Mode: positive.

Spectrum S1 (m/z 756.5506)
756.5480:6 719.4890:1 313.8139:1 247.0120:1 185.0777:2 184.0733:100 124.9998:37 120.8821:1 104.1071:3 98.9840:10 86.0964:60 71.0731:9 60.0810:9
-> Level 3: PC 34:3 | C42H78NO8P | [M+H]+. Retention time: 13.8 min.
Fragment ions: 60.0810 C3H10N+; 86.0964 C5H12N+; 98.9840 H4O4P+; 124.9998 C2H6O4P+; 184.0733 C5H15NO4P+; 756.5480 C42H79NO8P+ (precursor)

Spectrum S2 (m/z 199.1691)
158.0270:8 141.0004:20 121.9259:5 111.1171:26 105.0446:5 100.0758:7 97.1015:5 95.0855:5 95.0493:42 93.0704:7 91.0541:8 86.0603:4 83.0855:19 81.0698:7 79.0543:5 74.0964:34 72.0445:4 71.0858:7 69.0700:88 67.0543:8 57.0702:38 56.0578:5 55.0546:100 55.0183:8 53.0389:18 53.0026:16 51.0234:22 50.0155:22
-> C12H23O2+; most likely C12H22O2 as [M+H]+. No structure assigned. Retention time: 13.9 min.
Fragment ions: 50.0155 C4H2+•; 51.0234 C4H3+ (loss of C8H20O2); 53.0026 C3HO+ (loss of C9H22O); 53.0389 C4H5+ (loss of C8H18O2); 55.0183 C3H3O+ (loss of C9H20O); 55.0546 C4H7+ (loss of C8H16O2); 57.0702 C4H9+ (loss of C8H14O2); 67.0543 C5H7+ (loss of C7H16O2); 69.0700 C5H9+ (loss of C7H14O2); 71.0858 C5H11+ (loss of C7H12O2); 79.0543 C6H7+ (loss of C6H16O2); 81.0698 C6H9+ (loss of C6H14O2); 83.0855 C6H11+ (loss of C6H12O2); 91.0541 C7H7+ (loss of C5H16O2); 93.0704 C7H9+ (loss of C5H14O2); 95.0493 C6H7O+ (loss of C6H16O); 95.0855 C7H11+ (loss of C5H12O2); 97.1015 C7H13+ (loss of C5H10O2); 111.1171 C8H15+ (loss of C4H8O2)
Chance of each structure for C12H22O2 [M+H]+: 20% Citronellyloxyacetaldehyde, CC(C)=CCCC(C)CCOCC=O; 9% Citronellyl acetate, CC(=O)OCCC(C)CCC=C(C)C; 71% something else

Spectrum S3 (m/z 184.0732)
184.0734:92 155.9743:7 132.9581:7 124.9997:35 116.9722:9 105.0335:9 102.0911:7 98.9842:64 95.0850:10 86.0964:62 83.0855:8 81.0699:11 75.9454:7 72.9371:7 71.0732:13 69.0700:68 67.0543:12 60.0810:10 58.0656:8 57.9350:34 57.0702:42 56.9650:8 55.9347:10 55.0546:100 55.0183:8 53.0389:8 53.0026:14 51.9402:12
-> Ion formula C5H15NO4P+; adduct and structure open. May be an in-source fragment. Retention time: 14.4 min.
Fragment ions: 53.0026 C3HO+ (loss of C2H14NO3P); 53.0389 C4H5+ (loss of CH10NO4P); 55.0183 C3H3O+ (loss of C2H12NO3P); 55.0546 C4H7+ (loss of CH8NO4P); 57.0702 C4H9+ (loss of CH6NO4P); 58.0656 C3H8N+ (loss of C2H7O4P); 60.0810 C3H10N+ (loss of C2H5O4P); 67.0543 C5H7+ (loss of H8NO4P); 69.0700 C5H9+ (loss of H6NO4P); 86.0964 C5H12N+ (loss of H3PO4); 98.9842 H4O4P+ (loss of C5H11N); 102.0911 C5H12NO+ (loss of H3O3P); 124.9997 C2H6O4P+ (loss of C3H9N); 184.0734 C5H15NO4P+ (precursor)

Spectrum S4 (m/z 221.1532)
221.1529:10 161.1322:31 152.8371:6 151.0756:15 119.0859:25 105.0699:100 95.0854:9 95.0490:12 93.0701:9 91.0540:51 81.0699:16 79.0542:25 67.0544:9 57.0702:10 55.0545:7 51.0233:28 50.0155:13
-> C14H21O2+; most likely C14H20O2 as [M+H]+. No structure assigned. Retention time: 14.4 min.
Fragment ions: 50.0155 C4H2+•; 51.0233 C4H3+ (loss of C10H18O2); 55.0545 C4H7+ (loss of C10H14O2); 57.0702 C4H9+ (loss of C10H12O2); 67.0544 C5H7+ (loss of C9H14O2); 79.0542 C6H7+ (loss of C8H14O2); 81.0699 C6H9+ (loss of C8H12O2); 91.0540 C7H7+ (loss of C7H14O2); 93.0701 C7H9+ (loss of C7H12O2); 95.0490 C6H7O+ (loss of C8H14O); 95.0854 C7H11+ (loss of C7H10O2); 105.0699 C8H9+ (loss of C6H12O2); 119.0859 C9H11+ (loss of C5H10O2); 151.0756 C9H11O2+ (loss of C5H10); 161.1322 C12H17+ (loss of C2H4O2); 221.1529 C14H21O2+ (precursor)

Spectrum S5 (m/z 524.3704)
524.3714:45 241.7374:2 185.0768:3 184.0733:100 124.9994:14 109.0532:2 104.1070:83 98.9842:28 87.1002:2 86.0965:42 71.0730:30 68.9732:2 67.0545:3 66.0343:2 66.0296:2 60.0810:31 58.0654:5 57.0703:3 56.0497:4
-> lysophosphatidylcholine; LPC 18:0; C26H54NO7P; [M+H]+. Retention time: 13.9 min.
Fragment ions: 58.0654 C3H8N+; 60.0810 C3H10N+; 86.0965 C5H12N+; 98.9842 H4O4P+; 104.1070 C5H14NO+; 124.9994 C2H6O4P+; 184.0733 C5H15NO4P+; 524.3714 C26H55NO7P+ (precursor)

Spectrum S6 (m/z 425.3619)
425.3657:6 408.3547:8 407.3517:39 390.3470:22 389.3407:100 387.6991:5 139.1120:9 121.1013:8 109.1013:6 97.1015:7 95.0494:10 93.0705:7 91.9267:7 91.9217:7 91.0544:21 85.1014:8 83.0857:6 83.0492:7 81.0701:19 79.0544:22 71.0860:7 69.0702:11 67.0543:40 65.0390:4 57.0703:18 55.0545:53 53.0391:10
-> C26H49O4+; most likely C26H48O4 as [M+H]+. No structure assigned. Retention time: 14.5 min.
Fragment ions: 53.0391 C4H5+; 55.0545 C4H7+; 57.0703 C4H9+; 65.0390 C5H5+; 67.0543 C5H7+; 69.0702 C5H9+; 71.0860 C5H11+; 79.0544 C6H7+; 81.0701 C6H9+; 83.0492 C5H7O+; 83.0857 C6H11+; 85.1014 C6H13+; 91.0544 C7H7+; 93.0705 C7H9+; 95.0494 C6H7O+; 97.1015 C7H13+; 109.1013 C8H13+; 121.1013 C9H13+; 139.1120 C9H15O+; 389.3407 C26H45O2+ (loss of 2 H2O); 407.3517 C26H47O3+ (loss of H2O); 425.3657 C26H49O4+ (precursor)

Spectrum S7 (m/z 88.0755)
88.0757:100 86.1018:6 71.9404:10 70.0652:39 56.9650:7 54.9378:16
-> C4H10NO+; most likely C4H9NO as [M+H]+. No structure assigned. Retention time: 14.2 min.
Fragment ions: 70.0652 C4H8N+ (loss of H2O); 88.0757 C4H10NO+ (precursor)
Chance of each structure for C4H9NO [M+H]+: 31% 2-(1-Aziridinyl)ethanol, OCCN1CC1; 8% 1-aminocyclobutan-1-ol, NC1(O)CCC1; 7% 2-aminobut-3-en-2-ol, C=CC(C)(N)O; 54% something else

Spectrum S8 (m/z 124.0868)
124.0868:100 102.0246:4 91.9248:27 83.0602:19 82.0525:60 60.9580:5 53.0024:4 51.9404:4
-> Ion formula C6H10N3+; adduct and structure open. Retention time: 14.5 min.
Fragment ions: 83.0602 C4H7N2+ (loss of C2H3N); 124.0868 C6H10N3+ (precursor)

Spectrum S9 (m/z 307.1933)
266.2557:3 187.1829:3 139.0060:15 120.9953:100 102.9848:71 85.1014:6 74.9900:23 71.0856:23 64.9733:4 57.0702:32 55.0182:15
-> C15H31O4S+; most likely C15H30O4S as [M+H]+. No structure assigned. Retention time: 14.0 min.
Fragment ions: 55.0182 C3H3O+; 57.0702 C4H9+; 71.0856 C5H11+; 74.9900 C2H3OS+; 85.1014 C6H13+; 102.9848 C3H3O2S+; 120.9953 C3H5O3S+ (loss of C12H26O); 139.0060 C3H7O4S+ (loss of C12H24)
Chance of each structure for C15H30O4S [M+H]+: 16% 3-dodecylsulfonylpropanoic acid, CCCCCCCCCCCCS(=O)(=O)CCC(=O)O; 84% something else

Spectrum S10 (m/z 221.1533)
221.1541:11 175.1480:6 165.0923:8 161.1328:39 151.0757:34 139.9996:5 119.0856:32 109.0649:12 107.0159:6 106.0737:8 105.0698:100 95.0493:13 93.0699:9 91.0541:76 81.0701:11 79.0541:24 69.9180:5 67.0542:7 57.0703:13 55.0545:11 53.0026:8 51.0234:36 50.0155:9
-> C14H21O2+; most likely C14H20O2 as [M+H]+. No structure assigned. Retention time: 13.6 min.
Fragment ions: 51.0234 C4H3+ (loss of C10H18O2); 53.0026 C3HO+ (loss of C11H20O); 55.0545 C4H7+ (loss of C10H14O2); 57.0703 C4H9+ (loss of C10H12O2); 67.0542 C5H7+ (loss of C9H14O2); 79.0541 C6H7+ (loss of C8H14O2); 81.0701 C6H9+ (loss of C8H12O2); 91.0541 C7H7+ (loss of C7H14O2); 93.0699 C7H9+ (loss of C7H12O2); 95.0493 C6H7O+ (loss of C8H14O); 105.0698 C8H9+ (loss of C6H12O2); 109.0649 C7H9O+ (loss of C7H12O); 119.0856 C9H11+ (loss of C5H10O2); 151.0757 C9H11O2+ (loss of C5H10); 161.1328 C12H17+ (loss of C2H4O2); 175.1480 C13H19+ (loss of CH2O2); 221.1541 C14H21O2+ (precursor)

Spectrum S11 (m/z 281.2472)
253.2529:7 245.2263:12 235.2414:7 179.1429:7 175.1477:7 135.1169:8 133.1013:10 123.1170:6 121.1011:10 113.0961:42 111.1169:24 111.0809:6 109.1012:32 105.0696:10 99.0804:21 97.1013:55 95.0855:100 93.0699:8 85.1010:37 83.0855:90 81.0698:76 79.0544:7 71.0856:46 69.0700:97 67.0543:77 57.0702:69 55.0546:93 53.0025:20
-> Ion formula C18H33O2+; adduct and structure open. Class: Fatty Acyls. Retention time: 13.9 min.
Fragment ions: 53.0025 C3HO+; 55.0546 C4H7+; 57.0702 C4H9+; 67.0543 C5H7+; 69.0700 C5H9+; 71.0856 C5H11+; 79.0544 C6H7+; 81.0698 C6H9+; 83.0855 C6H11+ (loss of C12H22O2); 85.1010 C6H13+ (loss of C12H20O2); 93.0699 C7H9+ (loss of C11H24O2); 95.0855 C7H11+ (loss of C11H22O2); 97.1013 C7H13+ (loss of C11H20O2); 99.0804 C6H11O+ (loss of C12H22O); 105.0696 C8H9+ (loss of C10H24O2); 109.1012 C8H13+ (loss of C10H20O2); 111.0809 C7H11O+ (loss of C11H22O); 111.1169 C8H15+ (loss of C10H18O2); 113.0961 C7H13O+ (loss of C11H20O); 121.1011 C9H13+ (loss of C9H20O2); 123.1170 C9H15+ (loss of C9H18O2); 133.1013 C10H13+ (loss of C8H20O2); 135.1169 C10H15+ (loss of C8H18O2); 179.1429 C12H19O+ (loss of C6H14O); 235.2414 C17H31+ (loss of CH2O2); 245.2263 C18H29+ (loss of 2 H2O); 253.2529 C17H33O+ (loss of CO)

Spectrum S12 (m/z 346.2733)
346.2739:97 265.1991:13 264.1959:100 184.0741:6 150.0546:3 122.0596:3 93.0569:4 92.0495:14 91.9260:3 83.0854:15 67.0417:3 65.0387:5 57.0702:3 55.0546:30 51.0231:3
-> Ion formula C22H36NO2+; adduct and structure open. Retention time: 13.6 min.
Fragment ions: 55.0546 C4H7+; 65.0387 C5H5+; 83.0854 C6H11+; 92.0495 C6H6N+; 264.1959 C16H26NO2+ (loss of C6H10); 346.2739 C22H36NO2+ (precursor)

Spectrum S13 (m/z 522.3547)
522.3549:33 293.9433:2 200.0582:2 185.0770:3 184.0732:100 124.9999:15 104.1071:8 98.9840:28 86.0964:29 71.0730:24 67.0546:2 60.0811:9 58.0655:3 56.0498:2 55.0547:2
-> [M+H]+ of LPC 18:1, C26H52NO7P (rule-based lipid annotation). Retention time: 14.3 min.
Fragment ions: 60.0811 C3H10N+; 86.0964 C5H12N+; 98.9840 H4O4P+; 104.1071 C5H14NO+; 124.9999 C2H6O4P+; 184.0732 C5H15NO4P+; 522.3549 C26H53NO7P+ (precursor)

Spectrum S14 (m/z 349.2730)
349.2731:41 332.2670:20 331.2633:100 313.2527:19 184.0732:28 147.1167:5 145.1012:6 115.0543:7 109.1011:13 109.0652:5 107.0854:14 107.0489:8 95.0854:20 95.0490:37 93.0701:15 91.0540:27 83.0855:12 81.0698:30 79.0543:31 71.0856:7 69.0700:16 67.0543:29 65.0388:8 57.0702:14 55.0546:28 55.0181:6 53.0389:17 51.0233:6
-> Ion formula C22H37O3+; adduct and structure open. Retention time: 13.6 min.
Fragment ions: 51.0233 C4H3+; 53.0389 C4H5+; 55.0181 C3H3O+; 55.0546 C4H7+; 57.0702 C4H9+; 65.0388 C5H5+; 67.0543 C5H7+; 69.0700 C5H9+; 71.0856 C5H11+; 79.0543 C6H7+; 81.0698 C6H9+; 83.0855 C6H11+; 91.0540 C7H7+; 93.0701 C7H9+; 95.0490 C6H7O+; 95.0854 C7H11+; 107.0489 C7H7O+; 107.0854 C8H11+; 109.0652 C7H9O+; 109.1011 C8H13+; 115.0543 C9H7+; 145.1012 C11H13+; 147.1167 C11H15+; 313.2527 C22H33O+ (loss of 2 H2O); 331.2633 C22H35O2+ (loss of H2O); 349.2731 C22H37O3+ (precursor)

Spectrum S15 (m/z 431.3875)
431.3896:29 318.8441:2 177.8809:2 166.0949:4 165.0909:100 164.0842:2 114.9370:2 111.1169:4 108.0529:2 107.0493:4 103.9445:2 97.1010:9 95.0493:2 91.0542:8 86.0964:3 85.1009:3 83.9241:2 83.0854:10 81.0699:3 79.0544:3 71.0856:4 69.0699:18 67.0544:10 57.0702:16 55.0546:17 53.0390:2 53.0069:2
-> Tentative: alpha-Tocopherol (C29H50O2, [M+H]+), Cc1c(O)c(C)c(C)c2c1CCC(C)(CCCC(C)CCCC(C)CCCC(C)C)O2, or a close isomer. Chain, branch and double-bond positions are not determined. Retention time: 13.7 min.
Fragment ions: 57.0702 C4H9+; 71.0856 C5H11+; 83.0854 C6H11+; 85.1009 C6H13+; 97.1010 C7H13+; 111.1169 C8H15+; 165.0909 C10H13O2+; 431.3896 C29H51O2+ (precursor)

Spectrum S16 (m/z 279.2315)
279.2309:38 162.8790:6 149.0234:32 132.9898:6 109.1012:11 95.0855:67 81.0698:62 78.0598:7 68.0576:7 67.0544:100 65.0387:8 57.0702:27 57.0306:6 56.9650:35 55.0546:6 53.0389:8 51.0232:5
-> Ion formula C18H31O2+; adduct and structure open. Class: Fatty Acyls. Retention time: 14.1 min.
Fragment ions: 51.0232 C4H3+; 53.0389 C4H5+; 55.0546 C4H7+; 57.0702 C4H9+; 65.0387 C5H5+; 67.0544 C5H7+; 81.0698 C6H9+ (loss of C12H22O2); 95.0855 C7H11+ (loss of C11H20O2); 109.1012 C8H13+ (loss of C10H18O2); 279.2309 C18H31O2+ (precursor)

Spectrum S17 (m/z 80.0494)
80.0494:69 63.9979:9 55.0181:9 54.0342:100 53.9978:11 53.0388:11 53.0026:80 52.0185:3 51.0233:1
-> Ion formula C5H6N+; adduct and structure open. Retention time: 14.5 min.
Fragment ions: 53.0388 C4H5+ (loss of HCN); 54.0342 C3H4N+ (loss of C2H2); 80.0494 C5H6N+ (precursor)

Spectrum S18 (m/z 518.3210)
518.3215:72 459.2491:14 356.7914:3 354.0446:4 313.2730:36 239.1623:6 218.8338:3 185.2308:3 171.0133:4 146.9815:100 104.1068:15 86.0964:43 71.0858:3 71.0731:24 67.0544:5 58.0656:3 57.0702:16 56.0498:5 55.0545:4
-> [M+Na]+ of C24H50NO7P. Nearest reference: LPC 16:0; the fit is partial. The spectrum gives chain length, not branching or attachment site. Retention time: 14.0 min.
Fragment ions: 57.0702 C4H9+; 67.0544 C5H7+; 71.0858 C5H11+; 86.0964 C5H12N+; 104.1068 C5H14NO+; 146.9815 C2H5NaO4P+; 313.2730 C19H37O3+; 459.2491 C21H41NaO7P+ (loss of C3H9N); 518.3215 C24H50NNaO7P+ (precursor)

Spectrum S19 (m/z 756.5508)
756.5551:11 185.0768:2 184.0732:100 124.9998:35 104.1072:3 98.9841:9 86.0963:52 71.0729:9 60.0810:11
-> Level 3: PC 34:3 | C42H78NO8P | [M+H]+. Retention time: 14.2 min.
Fragment ions: 60.0810 C3H10N+; 86.0963 C5H12N+; 98.9841 H4O4P+; 124.9998 C2H6O4P+; 184.0732 C5H15NO4P+; 756.5551 C42H79NO8P+ (precursor)

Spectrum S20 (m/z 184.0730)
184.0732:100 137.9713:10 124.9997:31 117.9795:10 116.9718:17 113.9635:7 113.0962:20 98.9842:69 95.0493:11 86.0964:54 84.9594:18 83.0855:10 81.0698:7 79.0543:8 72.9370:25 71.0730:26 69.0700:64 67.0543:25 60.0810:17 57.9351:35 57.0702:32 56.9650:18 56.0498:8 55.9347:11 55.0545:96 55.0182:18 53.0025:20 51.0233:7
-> Ion formula C5H15NO4P+; adduct and structure open. Retention time: 13.6 min.
Fragment ions: 51.0233 C4H3+ (loss of CH12NO4P); 53.0025 C3HO+ (loss of C2H14NO3P); 55.0182 C3H3O+ (loss of C2H12NO3P); 55.0545 C4H7+ (loss of CH8NO4P); 56.0498 C3H6N+ (loss of C2H9O4P); 57.0702 C4H9+ (loss of CH6NO4P); 60.0810 C3H10N+ (loss of C2H5O4P); 67.0543 C5H7+ (loss of H8NO4P); 69.0700 C5H9+ (loss of H6NO4P); 86.0964 C5H12N+ (loss of H3PO4); 98.9842 H4O4P+ (loss of C5H11N); 124.9997 C2H6O4P+ (loss of C3H9N); 184.0732 C5H15NO4P+ (precursor)
Chance of each structure: 10% Phosphocholine, C[N+](C)(C)CCOP(=O)([O-])O as [M]+; 4% trimethyl(1-phosphonooxyethyl)azanium, CC(OP(=O)(O)O)[N+](C)(C)C as [M]+; 86% something else

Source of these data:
Organism or sample type: Homo sapiens
Instrument: Q Exactive
Material: plasma
Clinical group: first episode psychosis
Project: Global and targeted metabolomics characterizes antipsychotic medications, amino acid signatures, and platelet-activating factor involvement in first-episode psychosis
